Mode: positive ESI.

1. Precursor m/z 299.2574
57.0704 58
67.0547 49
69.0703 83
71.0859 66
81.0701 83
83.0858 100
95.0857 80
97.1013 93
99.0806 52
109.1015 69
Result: The ion is C18H35O3+. Estimated probability 1.00. Retention 291 s.
Peak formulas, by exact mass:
- 57.0704 = C4H9+
- 67.0547 = C5H7+
- 69.0703 = C5H9+
- 71.0859 = C5H11+
- 81.0701 = C6H9+
- 83.0858 = C6H11+
- 95.0857 = C7H11+
- 97.1013 = C7H13+
- 99.0806 = C6H11O+
- 109.1015 = C8H13+

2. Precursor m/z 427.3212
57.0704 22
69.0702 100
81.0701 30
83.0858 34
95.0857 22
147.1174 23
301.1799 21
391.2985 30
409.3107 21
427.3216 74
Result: The ion is C28H43O3+. Likely class: Steroids and steroid derivatives. Estimated probability 1.00. Retention 290 s.
Peak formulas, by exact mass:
- 57.0704 = C4H9+
- 69.0702 = C5H9+
- 81.0701 = C6H9+
- 83.0858 = C6H11+
- 95.0857 = C7H11+
- 147.1174 = C11H15+
- 301.1799 = C19H25O3+
- 391.2985 = C28H39O+ (loss of 2 H2O)
- 409.3107 = C28H41O2+ (loss of H2O)
- 427.3216 = C28H43O3+ (precursor)

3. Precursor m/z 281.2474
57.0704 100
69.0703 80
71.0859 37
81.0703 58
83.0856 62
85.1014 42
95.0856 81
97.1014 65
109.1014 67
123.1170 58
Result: The ion is C18H33O2+. Estimated probability 1.00. Retention 293 s.
Peak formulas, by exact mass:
- 57.0704 = C4H9+
- 69.0703 = C5H9+
- 71.0859 = C5H11+
- 81.0703 = C6H9+
- 83.0856 = C6H11+
- 85.1014 = C6H13+
- 95.0856 = C7H11+
- 97.1014 = C7H13+
- 109.1014 = C8H13+
- 123.1170 = C9H15+

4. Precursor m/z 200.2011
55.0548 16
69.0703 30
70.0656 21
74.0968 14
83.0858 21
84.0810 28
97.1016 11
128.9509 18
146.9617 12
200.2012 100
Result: Ion C12H26NO+, likely [M+H]+ of C12H25NO; structure open. Estimated probability 0.98. Retention 291 s.
Peak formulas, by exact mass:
- 55.0548 = C4H7+
- 69.0703 = C5H9+
- 70.0656 = C4H8N+
- 74.0968 = C4H12N+
- 83.0858 = C6H11+
- 84.0810 = C5H10N+
- 97.1016 = C7H13+
- 200.2012 = C12H26NO+ (precursor)

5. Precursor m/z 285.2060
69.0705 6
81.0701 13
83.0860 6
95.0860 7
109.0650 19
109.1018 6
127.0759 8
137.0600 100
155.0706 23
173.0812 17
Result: Ion C16H29O4+, likely [M+H]+ of C16H28O4; structure open. Estimated probability 0.92. Retention 292 s.
Candidates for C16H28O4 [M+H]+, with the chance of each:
- dibutyl oct-4-enedioate, CCCCOC(=O)CCC=CCCC(=O)OCCCC: 0.43
- CC(C)COC(=O)CCC=CCCC(=O)OCC(C)C (in silico): 0.06
- dibutyl 2,5-dimethylhex-3-enedioate, CCCCOC(=O)C(C)C=CC(C)C(=O)OCCCC: 0.03
- something else: 0.48
Peak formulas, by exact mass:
- 69.0705 = C5H9+
- 81.0701 = C6H9+
- 83.0860 = C6H11+
- 95.0860 = C7H11+
- 109.0650 = C7H9O+
- 109.1018 = C8H13+
- 127.0759 = C7H11O2+
- 137.0600 = C8H9O2+
- 155.0706 = C8H11O3+
- 173.0812 = C8H13O4+

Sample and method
Source given for the study: environmental samples
Mass spectrometer: Q Exactive
Study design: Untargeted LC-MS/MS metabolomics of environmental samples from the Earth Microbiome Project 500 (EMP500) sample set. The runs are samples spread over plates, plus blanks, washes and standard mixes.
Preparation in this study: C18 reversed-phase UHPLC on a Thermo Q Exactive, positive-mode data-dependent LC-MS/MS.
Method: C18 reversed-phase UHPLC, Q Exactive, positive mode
Data set: EMP 500 Metabolomics
Tags: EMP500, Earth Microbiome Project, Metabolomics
